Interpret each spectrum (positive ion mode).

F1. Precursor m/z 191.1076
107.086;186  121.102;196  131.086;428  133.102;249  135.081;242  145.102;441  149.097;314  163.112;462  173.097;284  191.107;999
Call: Composition C12H15O2+; not identified further. Retention 472 s.
Peaks: 191.107 = C12H15O2+ (precursor); 173.097 = C12H13O+ (H2O lost); 163.112 = C11H15O+ (CO lost); 149.097 = C10H13O+ (C2H2O lost); 145.102 = C11H13+ (CH2O2 lost); 131.086 = C10H11+ (C2H4O2 lost); 107.086 = C8H11+ (C4H4O2 lost)

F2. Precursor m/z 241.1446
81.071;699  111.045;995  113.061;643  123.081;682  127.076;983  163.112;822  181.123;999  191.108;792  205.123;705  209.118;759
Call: C13H21O4+; most likely C13H20O4 as [M+H]+. No structure assigned. Retention 472 s.
Peaks: 209.118 = C12H17O3+ (CH4O lost); 205.123 = C13H17O2+ (2 H2O lost); 191.108 = C12H15O2+ (CH6O2 lost); 181.123 = C11H17O2+ (C2H4O2 lost); 163.112 = C11H15O+ (C2H6O3 lost); 127.076 = C7H11O2+; 113.061 = C6H9O2+; 111.045 = C6H7O2+; 81.071 = C6H9+

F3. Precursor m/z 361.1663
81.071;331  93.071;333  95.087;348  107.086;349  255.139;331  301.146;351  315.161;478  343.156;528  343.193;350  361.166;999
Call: C20H25O6+; most likely C20H24O6 as [M+H]+. No structure assigned. Retention 472 s.
Peaks: 361.166 = C20H25O6+ (precursor); 343.156 = C20H23O5+ (H2O lost); 315.161 = C19H23O4+ (CH2O2 lost); 301.146 = C18H21O4+ (C2H4O2 lost); 255.139 = C17H19O2+; 107.086 = C8H11+; 95.087 = C7H11+; 93.071 = C7H9+; 81.071 = C6H9+

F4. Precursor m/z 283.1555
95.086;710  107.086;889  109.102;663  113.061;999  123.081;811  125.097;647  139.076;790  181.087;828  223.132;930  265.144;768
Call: C15H23O5+; most likely C15H22O5 as [M+H]+. No structure assigned. Retention 473 s.
Peaks: 265.144 = C15H21O4+ (H2O lost); 181.087 = C10H13O3+; 139.076 = C8H11O2+; 125.097 = C8H13O+; 113.061 = C6H9O2+; 109.102 = C8H13+; 107.086 = C8H11+; 95.086 = C7H11+

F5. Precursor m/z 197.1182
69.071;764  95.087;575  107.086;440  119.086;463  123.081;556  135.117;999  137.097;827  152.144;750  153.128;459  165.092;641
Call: Composition C11H17O3+; not identified further. Retention 474 s.
Peaks: 165.092 = C10H13O2+ (CH4O lost); 153.128 = C10H17O+ (CO2 lost); 137.097 = C9H13O+ (C2H4O2 lost); 135.117 = C10H15+ (CH2O3 lost); 119.086 = C9H11+ (C2H6O3 lost); 107.086 = C8H11+ (C3H6O3 lost); 95.087 = C7H11+; 69.071 = C5H9+

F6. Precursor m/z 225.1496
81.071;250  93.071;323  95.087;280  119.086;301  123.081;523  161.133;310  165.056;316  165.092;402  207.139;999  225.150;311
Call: C13H21O3+; most likely C13H20O3 as [M+H]+. No structure assigned. Retention 476 s.
Peaks: 225.150 = C13H21O3+ (precursor); 207.139 = C13H19O2+ (H2O lost); 165.092 = C10H13O2+ (C3H8O lost); 161.133 = C12H17+ (CH2O2 + H2O lost); 119.086 = C9H11+; 95.087 = C7H11+; 93.071 = C7H9+; 81.071 = C6H9+

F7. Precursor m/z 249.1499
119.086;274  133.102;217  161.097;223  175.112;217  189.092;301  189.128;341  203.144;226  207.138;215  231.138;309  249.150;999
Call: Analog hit: Walleminone | C=C1CC(O)C(O)C(C)C(=O)CC2C1CC2(C)C | [M+H-H2O]+ | delta +13.9793 | +O -H2. Ion formula C15H21O3+. The link is tentative. Retention 476 s.
Peaks: 249.150 = C15H21O3+ (precursor); 231.138 = C15H19O2+ (H2O lost); 203.144 = C14H19O+ (CH2O2 lost); 189.128 = C13H17O+ (C2H4O2 lost); 189.092 = C12H13O2+ (C3H8O lost); 175.112 = C12H15O+ (C3H6O2 lost); 161.097 = C11H13O+ (C4H8O2 lost); 119.086 = C9H11+

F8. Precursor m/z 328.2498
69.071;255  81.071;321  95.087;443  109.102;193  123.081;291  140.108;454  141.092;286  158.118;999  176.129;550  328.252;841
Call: Composition C18H34NO4+; not identified further. Retention 478 s.
Peaks: 328.252 = C18H34NO4+ (precursor); 176.129 = C8H18NO3+; 158.118 = C8H16NO2+; 141.092 = C8H13O2+; 140.108 = C8H14NO+; 109.102 = C8H13+; 95.087 = C7H11+; 81.071 = C6H9+; 69.071 = C5H9+

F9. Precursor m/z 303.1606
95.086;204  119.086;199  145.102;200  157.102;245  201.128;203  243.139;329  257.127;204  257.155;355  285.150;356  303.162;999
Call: Composition C18H23O4+; not identified further. Retention 478 s.
Peaks: 303.162 = C18H23O4+ (precursor); 285.150 = C18H21O3+ (H2O lost); 257.155 = C17H21O2+ (CH2O2 lost); 243.139 = C16H19O2+ (C2H4O2 lost); 201.128 = C14H17O+; 157.102 = C12H13+; 145.102 = C11H13+; 119.086 = C9H11+; 95.086 = C7H11+

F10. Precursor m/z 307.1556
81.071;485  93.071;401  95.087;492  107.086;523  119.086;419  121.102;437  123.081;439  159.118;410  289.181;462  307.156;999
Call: C17H23O5+; most likely C17H22O5 as [M+H]+. No structure assigned. Retention 478 s.
Peaks: 307.156 = C17H23O5+ (precursor); 159.118 = C12H15+; 119.086 = C9H11+; 107.086 = C8H11+; 95.087 = C7H11+; 93.071 = C7H9+; 81.071 = C6H9+

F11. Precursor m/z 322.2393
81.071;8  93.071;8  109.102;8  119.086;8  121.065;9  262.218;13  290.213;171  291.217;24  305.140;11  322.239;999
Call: Composition C19H32NO3+; not identified further. Retention 479 s.
Peaks: 322.239 = C19H32NO3+ (precursor); 290.213 = C18H28NO2+ (CH4O lost); 262.218 = C17H28NO+ (C2H4O2 lost); 121.065 = C8H9O+; 119.086 = C9H11+; 109.102 = C8H13+; 93.071 = C7H9+; 81.071 = C6H9+

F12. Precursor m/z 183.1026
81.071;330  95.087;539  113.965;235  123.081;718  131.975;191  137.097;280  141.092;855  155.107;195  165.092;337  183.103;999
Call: Composition C10H15O3+; not identified further. Retention 479 s.
Peaks: 183.103 = C10H15O3+ (precursor); 165.092 = C10H13O2+ (H2O lost); 155.107 = C9H15O2+ (CO lost); 141.092 = C8H13O2+ (C2H2O lost); 137.097 = C9H13O+ (CH2O2 lost); 95.087 = C7H11+ (C3H4O3 lost); 81.071 = C6H9+

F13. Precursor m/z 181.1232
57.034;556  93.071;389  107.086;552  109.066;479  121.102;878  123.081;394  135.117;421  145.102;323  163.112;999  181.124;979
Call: Composition C11H17O2+; not identified further. Retention 480 s.
Peaks: 181.124 = C11H17O2+ (precursor); 163.112 = C11H15O+ (H2O lost); 145.102 = C11H13+ (2 H2O lost); 135.117 = C10H15+ (CH2O2 lost); 109.066 = C7H9O+ (C4H8O lost); 107.086 = C8H11+ (C3H6O2 lost); 93.071 = C7H9+ (C4H8O2 lost); 57.034 = C3H5O+

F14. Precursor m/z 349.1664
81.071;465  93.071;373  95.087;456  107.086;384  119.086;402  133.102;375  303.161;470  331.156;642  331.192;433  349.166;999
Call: C19H25O6+; most likely C19H24O6 as [M+H]+. No structure assigned. Retention 480 s.
Peaks: 349.166 = C19H25O6+ (precursor); 331.156 = C19H23O5+ (H2O lost); 303.161 = C18H23O4+ (CH2O2 lost); 119.086 = C9H11+; 107.086 = C8H11+; 95.087 = C7H11+; 93.071 = C7H9+; 81.071 = C6H9+

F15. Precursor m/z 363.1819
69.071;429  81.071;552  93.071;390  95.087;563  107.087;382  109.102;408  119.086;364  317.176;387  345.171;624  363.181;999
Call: C20H27O6+; most likely C20H26O6 as [M+H]+. No structure assigned. Retention 480 s.
Peaks: 363.181 = C20H27O6+ (precursor); 345.171 = C20H25O5+ (H2O lost); 317.176 = C19H25O4+ (CH2O2 lost); 119.086 = C9H11+; 109.102 = C8H13+; 107.087 = C8H11+; 95.087 = C7H11+; 93.071 = C7H9+; 81.071 = C6H9+; 69.071 = C5H9+

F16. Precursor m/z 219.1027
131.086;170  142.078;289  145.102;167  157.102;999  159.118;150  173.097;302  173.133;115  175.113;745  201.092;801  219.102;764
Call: Composition C13H15O3+; not identified further. Retention 481 s.
Peaks: 219.102 = C13H15O3+ (precursor); 201.092 = C13H13O2+ (H2O lost); 175.113 = C12H15O+ (CO2 lost); 173.097 = C12H13O+ (CH2O2 lost); 157.102 = C12H13+ (CH2O3 lost); 145.102 = C11H13+ (C2H2O3 lost); 142.078 = C11H10+•; 131.086 = C10H11+ (C3H4O3 lost)

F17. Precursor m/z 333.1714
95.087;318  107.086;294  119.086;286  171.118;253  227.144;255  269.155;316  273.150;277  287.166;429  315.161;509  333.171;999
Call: Composition C19H25O5+; not identified further. Retention 482 s.
Peaks: 333.171 = C19H25O5+ (precursor); 315.161 = C19H23O4+ (H2O lost); 287.166 = C18H23O3+ (CH2O2 lost); 273.150 = C17H21O3+ (C2H4O2 lost); 269.155 = C18H21O2+ (CH2O2 + H2O lost); 227.144 = C16H19O+; 171.118 = C13H15+; 119.086 = C9H11+; 107.086 = C8H11+; 95.087 = C7H11+

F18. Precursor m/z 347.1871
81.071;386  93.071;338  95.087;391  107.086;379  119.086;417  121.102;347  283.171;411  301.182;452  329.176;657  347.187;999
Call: Composition C20H27O5+; not identified further. Retention 482 s.
Peaks: 347.187 = C20H27O5+ (precursor); 329.176 = C20H25O4+ (H2O lost); 301.182 = C19H25O3+ (CH2O2 lost); 283.171 = C19H23O2+ (CH2O2 + H2O lost); 119.086 = C9H11+; 107.086 = C8H11+; 95.087 = C7H11+; 93.071 = C7H9+; 81.071 = C6H9+

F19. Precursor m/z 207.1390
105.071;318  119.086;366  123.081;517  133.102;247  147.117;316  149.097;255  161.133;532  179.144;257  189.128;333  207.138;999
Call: Composition C13H19O2+; not identified further. Retention 482 s.
Peaks: 207.138 = C13H19O2+ (precursor); 189.128 = C13H17O+ (H2O lost); 179.144 = C12H19O+ (CO lost); 161.133 = C12H17+ (CH2O2 lost); 149.097 = C10H13O+ (C3H6O lost); 147.117 = C11H15+ (C2H4O2 lost); 119.086 = C9H11+ (C4H8O2 lost); 105.071 = C8H9+

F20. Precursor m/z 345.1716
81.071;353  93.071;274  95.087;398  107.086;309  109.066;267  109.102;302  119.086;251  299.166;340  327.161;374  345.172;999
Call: Composition C20H25O5+; not identified further. Retention 484 s.
Peaks: 345.172 = C20H25O5+ (precursor); 327.161 = C20H23O4+ (H2O lost); 299.166 = C19H23O3+ (CH2O2 lost); 119.086 = C9H11+; 109.102 = C8H13+; 109.066 = C7H9O+; 107.086 = C8H11+; 95.087 = C7H11+; 93.071 = C7H9+; 81.071 = C6H9+

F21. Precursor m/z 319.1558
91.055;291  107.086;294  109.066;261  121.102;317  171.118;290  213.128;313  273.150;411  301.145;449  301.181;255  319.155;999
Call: Composition C18H23O5+; not identified further. Retention 485 s.
Peaks: 319.155 = C18H23O5+ (precursor); 301.145 = C18H21O4+ (H2O lost); 273.150 = C17H21O3+ (CH2O2 lost); 213.128 = C15H17O+; 171.118 = C13H15+; 109.066 = C7H9O+; 107.086 = C8H11+; 91.055 = C7H7+

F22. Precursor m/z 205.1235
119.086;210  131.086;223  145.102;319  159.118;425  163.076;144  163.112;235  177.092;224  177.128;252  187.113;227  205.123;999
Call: Composition C13H17O2+; not identified further. Retention 485 s.
Peaks: 205.123 = C13H17O2+ (precursor); 187.113 = C13H15O+ (H2O lost); 177.128 = C12H17O+ (CO lost); 177.092 = C11H13O2+ (C2H4 lost); 163.112 = C11H15O+ (C2H2O lost); 163.076 = C10H11O2+ (C3H6 lost); 159.118 = C12H15+ (CH2O2 lost); 145.102 = C11H13+ (C2H4O2 lost); 131.086 = C10H11+ (C3H6O2 lost); 119.086 = C9H11+ (C4H6O2 lost)

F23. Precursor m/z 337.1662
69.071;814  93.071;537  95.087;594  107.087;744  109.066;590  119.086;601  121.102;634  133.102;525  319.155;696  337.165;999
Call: Composition C18H25O6+; not identified further. Retention 487 s.
Peaks: 337.165 = C18H25O6+ (precursor); 319.155 = C18H23O5+ (H2O lost); 119.086 = C9H11+; 109.066 = C7H9O+; 107.087 = C8H11+; 95.087 = C7H11+; 93.071 = C7H9+; 69.071 = C5H9+

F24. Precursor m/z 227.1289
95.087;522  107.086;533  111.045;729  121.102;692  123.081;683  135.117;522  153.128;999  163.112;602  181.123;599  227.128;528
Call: Composition C12H19O4+; not identified further. Retention 487 s.
Peaks: 227.128 = C12H19O4+ (precursor); 181.123 = C11H17O2+ (CH2O2 lost); 163.112 = C11H15O+ (CH2O2 + H2O lost); 153.128 = C10H17O+ (C2H2O3 lost); 135.117 = C10H15+ (C2H4O4 lost); 111.045 = C6H7O2+; 107.086 = C8H11+; 95.087 = C7H11+

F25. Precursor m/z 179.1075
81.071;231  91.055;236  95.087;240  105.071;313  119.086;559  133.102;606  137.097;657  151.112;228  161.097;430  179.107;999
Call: Composition C11H15O2+; not identified further. Retention 488 s.
Peaks: 179.107 = C11H15O2+ (precursor); 161.097 = C11H13O+ (H2O lost); 151.112 = C10H15O+ (CO lost); 137.097 = C9H13O+ (C2H2O lost); 119.086 = C9H11+ (C2H4O2 lost); 105.071 = C8H9+ (C3H6O2 lost); 95.087 = C7H11+ (C4H4O2 lost); 91.055 = C7H7+ (C4H8O2 lost); 81.071 = C6H9+ (C5H6O2 lost)

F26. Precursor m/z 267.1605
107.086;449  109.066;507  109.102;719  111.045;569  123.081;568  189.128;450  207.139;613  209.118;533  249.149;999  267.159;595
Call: Level 3: related to the [M+H]+ ion of parthenolide, C=C1C(=O)OC2C1CCC(C)=CCCC1(C)OC21, with +H2O (+18.0106 Da). Ion formula C15H23O4+. The formula is firmer than the structure. Retention 492 s.
Peaks: 267.159 = C15H23O4+ (precursor); 249.149 = C15H21O3+ (H2O lost); 209.118 = C12H17O3+ (C3H6O lost); 207.139 = C13H19O2+ (C2H4O2 lost); 189.128 = C13H17O+ (C2H6O3 lost); 109.102 = C8H13+; 109.066 = C7H9O+; 107.086 = C8H11+

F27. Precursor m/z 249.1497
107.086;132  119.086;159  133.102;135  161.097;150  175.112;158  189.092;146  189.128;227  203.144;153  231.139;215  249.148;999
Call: Composition C15H21O3+; not identified further. Retention 492 s.
Peaks: 249.148 = C15H21O3+ (precursor); 231.139 = C15H19O2+ (H2O lost); 203.144 = C14H19O+ (CH2O2 lost); 189.128 = C13H17O+ (C2H4O2 lost); 189.092 = C12H13O2+ (C3H8O lost); 175.112 = C12H15O+ (C3H6O2 lost); 161.097 = C11H13O+ (C4H8O2 lost); 119.086 = C9H11+; 107.086 = C8H11+

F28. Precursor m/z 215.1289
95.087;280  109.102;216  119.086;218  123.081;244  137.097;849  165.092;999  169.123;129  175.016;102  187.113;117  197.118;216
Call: C11H19O4+; most likely C11H18O4 as [M+H]+. No structure assigned. Retention 493 s.
Peaks: 197.118 = C11H17O3+ (H2O lost); 169.123 = C10H17O2+ (CH2O2 lost); 165.092 = C10H13O2+ (CH6O2 lost); 137.097 = C9H13O+ (C2H6O3 lost); 119.086 = C9H11+ (C2H8O4 lost); 109.102 = C8H13+; 95.087 = C7H11+

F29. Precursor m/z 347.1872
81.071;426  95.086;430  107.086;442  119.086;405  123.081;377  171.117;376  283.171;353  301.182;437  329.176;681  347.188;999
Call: Composition C20H27O5+; not identified further. Retention 493 s.
Peaks: 347.188 = C20H27O5+ (precursor); 329.176 = C20H25O4+ (H2O lost); 301.182 = C19H25O3+ (CH2O2 lost); 283.171 = C19H23O2+ (CH2O2 + H2O lost); 171.117 = C13H15+; 119.086 = C9H11+; 107.086 = C8H11+; 95.086 = C7H11+; 81.071 = C6H9+

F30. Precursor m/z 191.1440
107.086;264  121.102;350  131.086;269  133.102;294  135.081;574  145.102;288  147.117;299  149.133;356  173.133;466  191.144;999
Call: Composition C13H19O+; not identified further. Retention 493 s.
Peaks: 191.144 = C13H19O+ (precursor); 173.133 = C13H17+ (H2O lost); 149.133 = C11H17+ (C2H2O lost); 147.117 = C11H15+ (C2H4O lost); 145.102 = C11H13+ (C2H6O lost); 131.086 = C10H11+ (C3H8O lost); 107.086 = C8H11+ (C5H8O lost)

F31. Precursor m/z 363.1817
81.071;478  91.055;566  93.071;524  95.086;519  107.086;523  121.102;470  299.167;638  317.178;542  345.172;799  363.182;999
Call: C20H27O6+; most likely C20H26O6 as [M+H]+. No structure assigned. Retention 495 s.
Peaks: 363.182 = C20H27O6+ (precursor); 345.172 = C20H25O5+ (H2O lost); 317.178 = C19H25O4+ (CH2O2 lost); 299.167 = C19H23O3+ (CH2O2 + H2O lost); 107.086 = C8H11+; 95.086 = C7H11+; 93.071 = C7H9+; 91.055 = C7H7+; 81.071 = C6H9+

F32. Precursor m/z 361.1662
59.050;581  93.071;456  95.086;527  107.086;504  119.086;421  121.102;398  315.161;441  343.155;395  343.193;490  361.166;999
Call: Composition C20H25O6+; not identified further. Retention 495 s.
Peaks: 361.166 = C20H25O6+ (precursor); 343.155 = C20H23O5+ (H2O lost); 315.161 = C19H23O4+ (CH2O2 lost); 119.086 = C9H11+; 107.086 = C8H11+; 95.086 = C7H11+; 93.071 = C7H9+; 59.050 = C3H7O+

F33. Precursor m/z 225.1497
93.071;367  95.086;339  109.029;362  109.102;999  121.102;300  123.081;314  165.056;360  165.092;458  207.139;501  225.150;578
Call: Composition C13H21O3+; not identified further. Retention 498 s.
Peaks: 225.150 = C13H21O3+ (precursor); 207.139 = C13H19O2+ (H2O lost); 165.092 = C10H13O2+ (C3H8O lost); 109.102 = C8H13+; 109.029 = C6H5O2+; 95.086 = C7H11+; 93.071 = C7H9+

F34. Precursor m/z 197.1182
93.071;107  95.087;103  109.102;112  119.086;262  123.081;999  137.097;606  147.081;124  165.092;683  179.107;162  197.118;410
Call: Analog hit: Methyl jasmonate | CCC=CCC1C(=O)CCC1CC(=O)OC | [M+H]+ | delta -28.0313 | -C2H4. That gives C11H16O3 ([M+H]+). The scaffold is a hypothesis. Retention 498 s.
Peaks: 197.118 = C11H17O3+ (precursor); 179.107 = C11H15O2+ (H2O lost); 165.092 = C10H13O2+ (CH4O lost); 147.081 = C10H11O+ (CH6O2 lost); 137.097 = C9H13O+ (C2H4O2 lost); 119.086 = C9H11+ (C2H6O3 lost); 109.102 = C8H13+ (C3H4O3 lost); 95.087 = C7H11+; 93.071 = C7H9+

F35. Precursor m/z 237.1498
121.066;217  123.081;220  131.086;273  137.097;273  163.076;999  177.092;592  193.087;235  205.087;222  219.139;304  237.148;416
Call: C14H21O3+; most likely C14H20O3 as [M+H]+. No structure assigned. Retention 498 s.
Peaks: 237.148 = C14H21O3+ (precursor); 219.139 = C14H19O2+ (H2O lost); 193.087 = C11H13O3+ (C3H8 lost); 177.092 = C11H13O2+ (C3H8O lost); 163.076 = C10H11O2+ (C4H10O lost); 137.097 = C9H13O+; 131.086 = C10H11+; 121.066 = C8H9O+

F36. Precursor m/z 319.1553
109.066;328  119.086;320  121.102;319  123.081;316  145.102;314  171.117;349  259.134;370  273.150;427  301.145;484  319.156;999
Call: Composition C18H23O5+; not identified further. Retention 499 s.
Peaks: 319.156 = C18H23O5+ (precursor); 301.145 = C18H21O4+ (H2O lost); 273.150 = C17H21O3+ (CH2O2 lost); 259.134 = C16H19O3+ (C2H4O2 lost); 171.117 = C13H15+; 145.102 = C11H13+; 119.086 = C9H11+; 109.066 = C7H9O+

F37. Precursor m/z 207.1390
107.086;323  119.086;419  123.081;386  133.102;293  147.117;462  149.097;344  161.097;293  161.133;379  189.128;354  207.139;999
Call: Composition C13H19O2+; not identified further. Retention 499 s.
Peaks: 207.139 = C13H19O2+ (precursor); 189.128 = C13H17O+ (H2O lost); 161.133 = C12H17+ (CH2O2 lost); 161.097 = C11H13O+ (C2H6O lost); 149.097 = C10H13O+ (C3H6O lost); 147.117 = C11H15+ (C2H4O2 lost); 119.086 = C9H11+ (C4H8O2 lost); 107.086 = C8H11+

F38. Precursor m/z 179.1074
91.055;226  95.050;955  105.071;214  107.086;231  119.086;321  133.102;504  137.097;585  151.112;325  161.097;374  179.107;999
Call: Composition C11H15O2+; not identified further. Retention 499 s.
Peaks: 179.107 = C11H15O2+ (precursor); 161.097 = C11H13O+ (H2O lost); 151.112 = C10H15O+ (CO lost); 137.097 = C9H13O+ (C2H2O lost); 119.086 = C9H11+ (C2H4O2 lost); 107.086 = C8H11+ (C3H4O2 lost); 105.071 = C8H9+ (C3H6O2 lost); 95.050 = C6H7O+ (C5H8O lost); 91.055 = C7H7+ (C4H8O2 lost)

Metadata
Source given for the study: environmental samples
Material: algae extract 45% in marine DOM
Extract: PPL solid-phase extraction
Method: laboratory 12
Dataset: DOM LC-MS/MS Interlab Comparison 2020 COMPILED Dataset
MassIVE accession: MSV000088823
